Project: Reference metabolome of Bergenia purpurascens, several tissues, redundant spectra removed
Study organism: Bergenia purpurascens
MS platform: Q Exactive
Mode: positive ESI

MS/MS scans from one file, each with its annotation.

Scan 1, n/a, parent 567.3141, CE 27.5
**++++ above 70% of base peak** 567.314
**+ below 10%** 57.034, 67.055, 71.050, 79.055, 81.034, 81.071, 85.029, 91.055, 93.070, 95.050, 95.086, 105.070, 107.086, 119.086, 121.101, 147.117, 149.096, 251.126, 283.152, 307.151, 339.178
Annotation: Ion C28H48NaO10+, likely [M+Na]+ of C28H48O10; structure open. (p = 0.94).
Fragment ions: m/z 57.034 C3H5O+; m/z 67.055 C5H7+; m/z 71.050 C4H7O+; m/z 79.055 C6H7+; m/z 81.034 C5H5O+; m/z 81.071 C6H9+; m/z 85.029 C4H5O2+; m/z 91.055 C7H7+; m/z 93.070 C7H9+; m/z 95.050 C6H7O+; m/z 95.086 C7H11+; m/z 105.070 C8H9+; m/z 107.086 C8H11+; m/z 119.086 C9H11+; m/z 121.101 C9H13+; m/z 147.117 C11H15+; m/z 149.096 C10H13O+; m/z 251.126 C12H20NaO4+; m/z 283.152 C13H24NaO5+; m/z 307.151 C15H24NaO5+; m/z 339.178 C16H28NaO6+; m/z 567.314 C28H48NaO10+ (precursor)

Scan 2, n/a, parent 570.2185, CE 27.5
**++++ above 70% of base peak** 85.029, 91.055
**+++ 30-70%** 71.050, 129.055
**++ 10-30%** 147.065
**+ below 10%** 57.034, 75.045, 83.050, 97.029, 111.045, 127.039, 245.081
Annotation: Ion C26H36NO13+, likely [M+NH4]+ of C26H32O13; structure open. (p = 1.00).
Fragment ions: m/z 57.034 C3H5O+; m/z 71.050 C4H7O+; m/z 83.050 C5H7O+; m/z 85.029 C4H5O2+; m/z 91.055 C7H7+; m/z 97.029 C5H5O2+; m/z 129.055 C6H9O3+; m/z 147.065 C6H11O4+; m/z 245.081 C14H13O4+
Structure candidates for C26H32O13 [M+NH4]+, most likely first: benzyl 2-neohesperidosyloxy-6-hydroxybenzoate, CC1OC(OC2C(Oc3cccc(O)c3C(=O)OCc3ccccc3)OC(CO)C(O)C2O)C(O)C(O)C1O (0.07); CC1OC(OCC2OC(Oc3ccc(C(=O)OCc4ccccc4)c(O)c3)C(O)C(O)C2O)C(O)C(O)C1O (in silico) (0.04); CC1OC(OC2C(O)C(CO)OC(Oc3cccc(O)c3C(=O)OCc3ccccc3)C2O)C(O)C(O)C1O (0.03); CC1OC(OCC2OC(Oc3ccc(O)cc3C(=O)OCc3ccccc3)C(O)C(O)C2O)C(O)C(O)C1O (in silico) (0.03); other (0.83)

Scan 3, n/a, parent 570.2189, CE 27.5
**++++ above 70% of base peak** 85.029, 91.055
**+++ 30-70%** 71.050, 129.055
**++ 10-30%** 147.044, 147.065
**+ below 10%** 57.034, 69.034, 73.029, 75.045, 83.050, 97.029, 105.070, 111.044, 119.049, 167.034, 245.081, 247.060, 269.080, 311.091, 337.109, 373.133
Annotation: Ion C26H36NO13+, likely [M+NH4]+ of C26H32O13; structure open. (p = 0.98).
Fragment ions: m/z 57.034 C3H5O+; m/z 71.050 C4H7O+; m/z 75.045 C3H7O2+; m/z 83.050 C5H7O+; m/z 85.029 C4H5O2+; m/z 91.055 C7H7+; m/z 119.049 C8H7O+; m/z 129.055 C6H9O3+; m/z 147.044 C9H7O2+; m/z 147.065 C6H11O4+; m/z 167.034 C8H7O4+; m/z 269.080 C16H13O4+
Structure candidates for C26H32O13 [M+NH4]+, most likely first: benzyl 2-neohesperidosyloxy-6-hydroxybenzoate, CC1OC(OC2C(Oc3cccc(O)c3C(=O)OCc3ccccc3)OC(CO)C(O)C2O)C(O)C(O)C1O (0.07); CC1OC(OCC2OC(Oc3ccc(C(=O)OCc4ccccc4)c(O)c3)C(O)C(O)C2O)C(O)C(O)C1O (in silico) (0.04); CC1OC(OC2C(O)C(CO)OC(Oc3cccc(O)c3C(=O)OCc3ccccc3)C2O)C(O)C(O)C1O (0.03); CC1OC(OCC2OC(Oc3ccc(O)cc3C(=O)OCc3ccccc3)C(O)C(O)C2O)C(O)C(O)C1O (in silico) (0.03); other (0.83)

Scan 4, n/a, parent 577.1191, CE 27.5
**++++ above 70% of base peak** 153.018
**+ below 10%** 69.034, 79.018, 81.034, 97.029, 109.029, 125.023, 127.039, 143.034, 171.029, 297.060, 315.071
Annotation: Ion C26H25O15+, likely [M+H]+ of C26H24O15; structure open. (p = 0.99).
Fragment ions: m/z 81.034 C5H5O+; m/z 127.039 C6H7O3+; m/z 143.034 C6H7O4+; m/z 153.018 C7H5O4+; m/z 171.029 C7H7O5+; m/z 297.060 C13H13O8+; m/z 315.071 C13H15O9+

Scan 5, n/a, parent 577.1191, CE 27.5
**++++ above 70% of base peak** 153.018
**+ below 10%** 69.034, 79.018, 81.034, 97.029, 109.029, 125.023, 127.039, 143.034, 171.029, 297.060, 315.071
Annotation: Ion C26H25O15+, likely [M+H]+ of C26H24O15; structure open. (p = 0.99).
Fragment ions: m/z 81.034 C5H5O+; m/z 127.039 C6H7O3+; m/z 143.034 C6H7O4+; m/z 153.018 C7H5O4+; m/z 171.029 C7H7O5+; m/z 297.060 C13H13O8+; m/z 315.071 C13H15O9+

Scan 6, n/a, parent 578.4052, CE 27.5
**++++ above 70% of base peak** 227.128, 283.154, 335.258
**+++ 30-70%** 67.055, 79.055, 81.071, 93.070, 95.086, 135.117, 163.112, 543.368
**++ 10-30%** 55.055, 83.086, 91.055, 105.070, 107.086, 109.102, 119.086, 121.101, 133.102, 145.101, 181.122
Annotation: Ion C33H56NO7+, likely [M+NH4]+ of C33H52O7; structure open. (p = 0.98).
Fragment ions: m/z 55.055 C4H7+; m/z 67.055 C5H7+; m/z 79.055 C6H7+; m/z 81.071 C6H9+; m/z 83.086 C6H11+; m/z 91.055 C7H7+; m/z 93.070 C7H9+; m/z 95.086 C7H11+; m/z 105.070 C8H9+; m/z 107.086 C8H11+; m/z 109.102 C8H13+; m/z 119.086 C9H11+; m/z 121.101 C9H13+; m/z 133.102 C10H13+; m/z 135.117 C10H15+; m/z 145.101 C11H13+; m/z 163.112 C11H15O+; m/z 181.122 C11H17O2+; m/z 227.128 C12H19O4+; m/z 283.154 C15H23O5+; m/z 335.258 C21H35O3+; m/z 543.368 C33H51O6+

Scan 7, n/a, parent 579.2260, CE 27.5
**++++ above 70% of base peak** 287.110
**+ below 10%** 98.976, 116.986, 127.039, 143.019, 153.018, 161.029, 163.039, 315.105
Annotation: Unknown.

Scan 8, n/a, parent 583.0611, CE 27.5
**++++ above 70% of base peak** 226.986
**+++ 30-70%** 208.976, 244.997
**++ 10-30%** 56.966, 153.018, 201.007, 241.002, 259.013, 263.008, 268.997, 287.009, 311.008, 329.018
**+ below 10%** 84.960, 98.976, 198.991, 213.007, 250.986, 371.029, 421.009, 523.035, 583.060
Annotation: No annotation.

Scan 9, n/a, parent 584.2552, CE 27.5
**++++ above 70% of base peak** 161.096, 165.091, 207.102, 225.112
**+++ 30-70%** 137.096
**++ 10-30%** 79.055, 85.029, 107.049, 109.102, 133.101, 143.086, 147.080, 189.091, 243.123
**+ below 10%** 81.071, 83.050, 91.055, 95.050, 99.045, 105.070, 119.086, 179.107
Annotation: Ion C24H42NO15+, likely [M+NH4]+ of C24H38O15; structure open. (p = 0.99).
Fragment ions: m/z 79.055 C6H7+; m/z 81.071 C6H9+; m/z 83.050 C5H7O+; m/z 85.029 C4H5O2+; m/z 91.055 C7H7+; m/z 95.050 C6H7O+; m/z 99.045 C5H7O2+; m/z 105.070 C8H9+; m/z 107.049 C7H7O+; m/z 109.102 C8H13+; m/z 119.086 C9H11+; m/z 133.101 C10H13+; m/z 137.096 C9H13O+; m/z 143.086 C11H11+; m/z 147.080 C10H11O+; m/z 161.096 C11H13O+; m/z 165.091 C10H13O2+; m/z 179.107 C11H15O2+; m/z 189.091 C12H13O2+; m/z 207.102 C12H15O3+; m/z 225.112 C12H17O4+; m/z 243.123 C12H19O5+

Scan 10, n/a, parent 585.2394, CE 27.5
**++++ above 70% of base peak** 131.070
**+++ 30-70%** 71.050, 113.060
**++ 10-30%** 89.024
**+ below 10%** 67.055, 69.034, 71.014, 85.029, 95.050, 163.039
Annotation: The ion is C24H41O16+. (p = 0.98).
Fragment ions: m/z 71.014 C3H3O2+; m/z 71.050 C4H7O+; m/z 89.024 C3H5O3+; m/z 95.050 C6H7O+; m/z 113.060 C6H9O2+; m/z 131.070 C6H11O3+
Structure candidates for C12H20O8 [2M+H]+, most likely first: Parasorboside, CC1CC(OC2OC(CO)C(O)C(O)C2O)CC(=O)O1 (0.30); other (0.70)

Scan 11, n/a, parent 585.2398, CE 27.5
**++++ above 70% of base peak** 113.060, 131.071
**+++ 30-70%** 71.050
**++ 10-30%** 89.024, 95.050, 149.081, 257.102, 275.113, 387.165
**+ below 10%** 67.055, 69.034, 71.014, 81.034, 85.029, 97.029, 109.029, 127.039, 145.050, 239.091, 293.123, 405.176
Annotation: The ion is C24H41O16+. (p = 0.98).
Fragment ions: m/z 67.055 C5H7+; m/z 69.034 C4H5O+; m/z 71.014 C3H3O2+; m/z 71.050 C4H7O+; m/z 81.034 C5H5O+; m/z 85.029 C4H5O2+; m/z 89.024 C3H5O3+; m/z 95.050 C6H7O+; m/z 97.029 C5H5O2+; m/z 109.029 C6H5O2+; m/z 113.060 C6H9O2+; m/z 127.039 C6H7O3+; m/z 131.071 C6H11O3+; m/z 145.050 C6H9O4+; m/z 149.081 C6H13O4+; m/z 257.102 C12H17O6+; m/z 275.113 C12H19O7+; m/z 293.123 C12H21O8+; m/z 387.165 C18H27O9+; m/z 405.176 C18H29O10+
Structure candidates for C12H20O8 [2M+H]+, most likely first: Parasorboside, CC1CC(OC2OC(CO)C(O)C(O)C2O)CC(=O)O1 (0.30); other (0.70)

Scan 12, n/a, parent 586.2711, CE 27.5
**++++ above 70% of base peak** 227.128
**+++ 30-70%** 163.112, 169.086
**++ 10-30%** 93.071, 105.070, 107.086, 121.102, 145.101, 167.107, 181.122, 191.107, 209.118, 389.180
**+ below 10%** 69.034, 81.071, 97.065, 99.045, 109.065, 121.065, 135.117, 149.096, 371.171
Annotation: Ion C24H44NO15+, likely [M+NH4]+ of C24H40O15; structure open. (p = 0.98).
Fragment ions: m/z 69.034 C4H5O+; m/z 81.071 C6H9+; m/z 93.071 C7H9+; m/z 97.065 C6H9O+; m/z 99.045 C5H7O2+; m/z 105.070 C8H9+; m/z 107.086 C8H11+; m/z 109.065 C7H9O+; m/z 121.065 C8H9O+; m/z 121.102 C9H13+; m/z 135.117 C10H15+; m/z 145.101 C11H13+; m/z 149.096 C10H13O+; m/z 163.112 C11H15O+; m/z 167.107 C10H15O2+; m/z 169.086 C9H13O3+; m/z 181.122 C11H17O2+; m/z 191.107 C12H15O2+; m/z 209.118 C12H17O3+; m/z 227.128 C12H19O4+; m/z 389.180 C18H29O9+

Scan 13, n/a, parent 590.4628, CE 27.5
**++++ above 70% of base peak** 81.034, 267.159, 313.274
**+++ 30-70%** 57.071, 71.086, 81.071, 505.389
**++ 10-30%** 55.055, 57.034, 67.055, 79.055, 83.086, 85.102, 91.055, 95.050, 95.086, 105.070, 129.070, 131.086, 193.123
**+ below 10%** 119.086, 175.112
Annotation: Ion C32H64NO8+, likely [M+NH4]+ of C32H60O8; structure open. (p = 0.93).
Fragment ions: m/z 57.034 C3H5O+; m/z 57.071 C4H9+; m/z 67.055 C5H7+; m/z 71.086 C5H11+; m/z 79.055 C6H7+; m/z 81.034 C5H5O+; m/z 81.071 C6H9+; m/z 83.086 C6H11+; m/z 85.102 C6H13+; m/z 91.055 C7H7+; m/z 95.050 C6H7O+; m/z 95.086 C7H11+; m/z 105.070 C8H9+; m/z 119.086 C9H11+; m/z 129.070 C10H9+; m/z 131.086 C10H11+; m/z 175.112 C12H15O+; m/z 193.123 C12H17O2+; m/z 267.159 C15H23O4+; m/z 313.274 C19H37O3+; m/z 505.389 C31H53O5+

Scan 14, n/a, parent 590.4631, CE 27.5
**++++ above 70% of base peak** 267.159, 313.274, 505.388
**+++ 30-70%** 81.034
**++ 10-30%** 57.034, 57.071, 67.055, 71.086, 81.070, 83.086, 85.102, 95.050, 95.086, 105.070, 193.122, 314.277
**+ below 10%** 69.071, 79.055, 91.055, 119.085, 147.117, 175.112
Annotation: Ion C32H64NO8+, likely [M+NH4]+ of C32H60O8; structure open. (p = 0.93).
Fragment ions: m/z 57.034 C3H5O+; m/z 57.071 C4H9+; m/z 67.055 C5H7+; m/z 69.071 C5H9+; m/z 71.086 C5H11+; m/z 79.055 C6H7+; m/z 81.034 C5H5O+; m/z 81.070 C6H9+; m/z 83.086 C6H11+; m/z 85.102 C6H13+; m/z 91.055 C7H7+; m/z 95.050 C6H7O+; m/z 95.086 C7H11+; m/z 105.070 C8H9+; m/z 119.085 C9H11+; m/z 147.117 C11H15+; m/z 175.112 C12H15O+; m/z 193.122 C12H17O2+; m/z 267.159 C15H23O4+; m/z 313.274 C19H37O3+; m/z 505.388 C31H53O5+

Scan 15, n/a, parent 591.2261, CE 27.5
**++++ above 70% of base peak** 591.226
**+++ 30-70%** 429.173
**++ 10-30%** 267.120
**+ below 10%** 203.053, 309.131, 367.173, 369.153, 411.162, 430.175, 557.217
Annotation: Ion C24H40NaO15+, likely [M+Na]+ of C24H40O15; structure open. (p = 0.92).
Fragment ions: m/z 203.053 C6H12NaO6+; m/z 267.120 C12H20NaO5+; m/z 309.131 C14H22NaO6+; m/z 367.173 C17H28NaO7+; m/z 411.162 C18H28NaO9+; m/z 429.173 C18H30NaO10+; m/z 591.226 C24H40NaO15+ (precursor)

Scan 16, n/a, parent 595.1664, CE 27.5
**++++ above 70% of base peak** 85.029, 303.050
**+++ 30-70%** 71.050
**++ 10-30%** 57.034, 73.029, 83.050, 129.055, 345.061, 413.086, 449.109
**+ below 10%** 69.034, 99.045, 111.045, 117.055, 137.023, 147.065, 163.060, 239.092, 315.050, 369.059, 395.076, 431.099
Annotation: The ion is C27H31O15+. Likely class: Flavonoids. (p = 1.00).
Fragment ions: m/z 57.034 C3H5O+; m/z 69.034 C4H5O+; m/z 71.050 C4H7O+; m/z 73.029 C3H5O2+; m/z 83.050 C5H7O+; m/z 85.029 C4H5O2+; m/z 99.045 C5H7O2+; m/z 111.045 C6H7O2+; m/z 117.055 C5H9O3+; m/z 129.055 C6H9O3+; m/z 137.023 C7H5O3+; m/z 147.065 C6H11O4+; m/z 163.060 C6H11O5+; m/z 303.050 C15H11O7+; m/z 315.050 C16H11O7+; m/z 345.061 C17H13O8+; m/z 369.059 C19H13O8+; m/z 413.086 C21H17O9+; m/z 431.099 C21H19O10+; m/z 449.109 C21H21O11+

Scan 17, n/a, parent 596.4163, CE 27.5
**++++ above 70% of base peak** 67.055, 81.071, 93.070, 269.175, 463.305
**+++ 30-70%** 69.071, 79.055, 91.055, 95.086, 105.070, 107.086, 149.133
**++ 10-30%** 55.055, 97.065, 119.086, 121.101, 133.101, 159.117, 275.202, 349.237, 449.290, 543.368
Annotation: Ion C33H58NO8+, likely [M+NH4]+ of C33H54O8; structure open. (p = 0.98).
Fragment ions: m/z 55.055 C4H7+; m/z 67.055 C5H7+; m/z 69.071 C5H9+; m/z 79.055 C6H7+; m/z 81.071 C6H9+; m/z 91.055 C7H7+; m/z 93.070 C7H9+; m/z 95.086 C7H11+; m/z 97.065 C6H9O+; m/z 105.070 C8H9+; m/z 107.086 C8H11+; m/z 119.086 C9H11+; m/z 121.101 C9H13+; m/z 133.101 C10H13+; m/z 149.133 C11H17+; m/z 159.117 C12H15+; m/z 269.175 C15H25O4+; m/z 275.202 C18H27O2+; m/z 349.237 C21H33O4+; m/z 449.290 C26H41O6+; m/z 463.305 C27H43O6+; m/z 543.368 C33H51O6+

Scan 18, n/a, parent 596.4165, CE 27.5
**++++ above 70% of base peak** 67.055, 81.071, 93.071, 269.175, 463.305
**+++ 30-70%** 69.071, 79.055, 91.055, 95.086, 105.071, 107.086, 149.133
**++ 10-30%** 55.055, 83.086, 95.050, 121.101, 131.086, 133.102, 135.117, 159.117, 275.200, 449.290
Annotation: Ion C33H58NO8+, likely [M+NH4]+ of C33H54O8; structure open. (p = 0.98).
Fragment ions: m/z 55.055 C4H7+; m/z 67.055 C5H7+; m/z 69.071 C5H9+; m/z 79.055 C6H7+; m/z 81.071 C6H9+; m/z 83.086 C6H11+; m/z 91.055 C7H7+; m/z 93.071 C7H9+; m/z 95.050 C6H7O+; m/z 95.086 C7H11+; m/z 105.071 C8H9+; m/z 107.086 C8H11+; m/z 121.101 C9H13+; m/z 131.086 C10H11+; m/z 133.102 C10H13+; m/z 135.117 C10H15+; m/z 149.133 C11H17+; m/z 159.117 C12H15+; m/z 269.175 C15H25O4+; m/z 275.200 C18H27O2+; m/z 449.290 C26H41O6+; m/z 463.305 C27H43O6+

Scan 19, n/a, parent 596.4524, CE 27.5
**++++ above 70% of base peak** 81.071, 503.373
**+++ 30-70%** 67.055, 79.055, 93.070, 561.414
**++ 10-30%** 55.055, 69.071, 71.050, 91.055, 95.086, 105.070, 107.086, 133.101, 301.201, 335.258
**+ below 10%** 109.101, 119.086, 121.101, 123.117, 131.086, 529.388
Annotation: Ion C34H62NO7+, likely [M+NH4]+ of C34H58O7; structure open. (p = 0.91).
Fragment ions: m/z 55.055 C4H7+; m/z 67.055 C5H7+; m/z 69.071 C5H9+; m/z 71.050 C4H7O+; m/z 79.055 C6H7+; m/z 81.071 C6H9+; m/z 91.055 C7H7+; m/z 93.070 C7H9+; m/z 95.086 C7H11+; m/z 105.070 C8H9+; m/z 107.086 C8H11+; m/z 109.101 C8H13+; m/z 119.086 C9H11+; m/z 121.101 C9H13+; m/z 123.117 C9H15+; m/z 131.086 C10H11+; m/z 133.101 C10H13+; m/z 301.201 C16H29O5+; m/z 335.258 C21H35O3+; m/z 503.373 C31H51O5+; m/z 529.388 C33H53O5+; m/z 561.414 C34H57O6+

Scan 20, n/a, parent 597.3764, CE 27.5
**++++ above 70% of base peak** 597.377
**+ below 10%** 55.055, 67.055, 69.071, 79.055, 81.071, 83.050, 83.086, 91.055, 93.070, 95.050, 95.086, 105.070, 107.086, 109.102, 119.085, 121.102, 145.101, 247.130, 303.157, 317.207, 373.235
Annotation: Ion C34H54NaO7+, likely [M+Na]+ of C34H54O7; structure open. (p = 0.93).
Fragment ions: m/z 55.055 C4H7+; m/z 67.055 C5H7+; m/z 69.071 C5H9+; m/z 79.055 C6H7+; m/z 81.071 C6H9+; m/z 83.050 C5H7O+; m/z 83.086 C6H11+; m/z 91.055 C7H7+; m/z 93.070 C7H9+; m/z 95.050 C6H7O+; m/z 95.086 C7H11+; m/z 105.070 C8H9+; m/z 107.086 C8H11+; m/z 109.102 C8H13+; m/z 119.085 C9H11+; m/z 121.102 C9H13+; m/z 145.101 C11H13+; m/z 247.130 C13H20NaO3+; m/z 303.157 C16H24NaO4+; m/z 373.235 C21H34NaO4+; m/z 597.377 C34H54NaO7+ (precursor)

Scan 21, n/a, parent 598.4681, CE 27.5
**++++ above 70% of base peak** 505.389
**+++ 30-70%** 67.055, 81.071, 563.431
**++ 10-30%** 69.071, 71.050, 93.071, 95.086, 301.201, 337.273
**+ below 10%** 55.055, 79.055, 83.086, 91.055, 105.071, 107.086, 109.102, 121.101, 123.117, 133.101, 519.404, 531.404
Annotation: Ion C34H64NO7+, likely [M+NH4]+ of C34H60O7; structure open. (p = 0.97).
Fragment ions: m/z 55.055 C4H7+; m/z 67.055 C5H7+; m/z 69.071 C5H9+; m/z 71.050 C4H7O+; m/z 79.055 C6H7+; m/z 81.071 C6H9+; m/z 83.086 C6H11+; m/z 91.055 C7H7+; m/z 93.071 C7H9+; m/z 95.086 C7H11+; m/z 105.071 C8H9+; m/z 107.086 C8H11+; m/z 109.102 C8H13+; m/z 121.101 C9H13+; m/z 123.117 C9H15+; m/z 133.101 C10H13+; m/z 301.201 C16H29O5+; m/z 337.273 C21H37O3+; m/z 505.389 C31H53O5+; m/z 519.404 C32H55O5+; m/z 531.404 C33H55O5+; m/z 563.431 C34H59O6+

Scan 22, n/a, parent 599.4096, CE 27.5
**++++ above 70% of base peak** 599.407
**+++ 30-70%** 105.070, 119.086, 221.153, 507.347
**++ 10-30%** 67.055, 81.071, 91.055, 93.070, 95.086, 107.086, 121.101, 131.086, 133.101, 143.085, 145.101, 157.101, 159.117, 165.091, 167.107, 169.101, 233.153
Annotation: The ion is C40H55O4+. Likely class: Prenol lipids. (p = 0.96).
Fragment ions: m/z 67.055 C5H7+; m/z 81.071 C6H9+; m/z 91.055 C7H7+; m/z 93.070 C7H9+; m/z 95.086 C7H11+; m/z 105.070 C8H9+; m/z 107.086 C8H11+; m/z 119.086 C9H11+; m/z 121.101 C9H13+; m/z 131.086 C10H11+; m/z 133.101 C10H13+; m/z 143.085 C11H11+; m/z 145.101 C11H13+; m/z 157.101 C12H13+; m/z 159.117 C12H15+; m/z 165.091 C10H13O2+; m/z 167.107 C10H15O2+; m/z 169.101 C13H13+; m/z 221.153 C14H21O2+; m/z 233.153 C15H21O2+; m/z 507.347 C33H47O4+; m/z 599.407 C40H55O4+ (precursor)

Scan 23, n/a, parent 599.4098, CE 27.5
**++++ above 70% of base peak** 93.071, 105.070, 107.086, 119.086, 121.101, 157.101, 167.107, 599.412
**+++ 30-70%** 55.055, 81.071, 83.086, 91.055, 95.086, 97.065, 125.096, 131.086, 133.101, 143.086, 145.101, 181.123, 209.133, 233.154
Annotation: The ion is C40H55O4+. Likely class: Prenol lipids. (p = 0.91).
Fragment ions: m/z 55.055 C4H7+; m/z 81.071 C6H9+; m/z 83.086 C6H11+; m/z 91.055 C7H7+; m/z 93.071 C7H9+; m/z 95.086 C7H11+; m/z 97.065 C6H9O+; m/z 105.070 C8H9+; m/z 107.086 C8H11+; m/z 119.086 C9H11+; m/z 121.101 C9H13+; m/z 125.096 C8H13O+; m/z 131.086 C10H11+; m/z 133.101 C10H13+; m/z 143.086 C11H11+; m/z 145.101 C11H13+; m/z 157.101 C12H13+; m/z 167.107 C10H15O2+; m/z 181.123 C11H17O2+; m/z 209.133 C16H17+; m/z 233.154 C15H21O2+; m/z 599.412 C40H55O4+ (precursor)

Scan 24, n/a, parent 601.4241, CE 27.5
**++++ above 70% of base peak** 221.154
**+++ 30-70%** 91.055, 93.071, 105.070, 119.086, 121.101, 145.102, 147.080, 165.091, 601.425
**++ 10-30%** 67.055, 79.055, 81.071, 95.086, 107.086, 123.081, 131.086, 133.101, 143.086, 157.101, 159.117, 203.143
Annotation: The ion is C40H57O4+. Likely class: Prenol lipids. (p = 0.98).
Fragment ions: m/z 67.055 C5H7+; m/z 79.055 C6H7+; m/z 81.071 C6H9+; m/z 91.055 C7H7+; m/z 93.071 C7H9+; m/z 95.086 C7H11+; m/z 105.070 C8H9+; m/z 107.086 C8H11+; m/z 119.086 C9H11+; m/z 121.101 C9H13+; m/z 123.081 C8H11O+; m/z 131.086 C10H11+; m/z 133.101 C10H13+; m/z 143.086 C11H11+; m/z 145.102 C11H13+; m/z 147.080 C10H11O+; m/z 157.101 C12H13+; m/z 159.117 C12H15+; m/z 165.091 C10H13O2+; m/z 203.143 C14H19O+; m/z 221.154 C14H21O2+; m/z 601.425 C40H57O4+ (precursor)

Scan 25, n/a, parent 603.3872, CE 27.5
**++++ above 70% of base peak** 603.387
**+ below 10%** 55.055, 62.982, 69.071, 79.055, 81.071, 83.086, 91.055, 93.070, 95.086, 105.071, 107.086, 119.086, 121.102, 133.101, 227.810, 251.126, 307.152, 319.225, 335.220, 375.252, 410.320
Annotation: Ion C33H56NaO8+, likely [M+Na]+ of C33H56O8; structure open. (p = 0.96).
Fragment ions: m/z 55.055 C4H7+; m/z 69.071 C5H9+; m/z 79.055 C6H7+; m/z 81.071 C6H9+; m/z 83.086 C6H11+; m/z 91.055 C7H7+; m/z 93.070 C7H9+; m/z 95.086 C7H11+; m/z 105.071 C8H9+; m/z 107.086 C8H11+; m/z 119.086 C9H11+; m/z 121.102 C9H13+; m/z 133.101 C10H13+; m/z 251.126 C12H20NaO4+; m/z 307.152 C15H24NaO5+; m/z 319.225 C18H32NaO3+; m/z 335.220 C18H32NaO4+; m/z 603.387 C33H56NaO8+ (precursor)
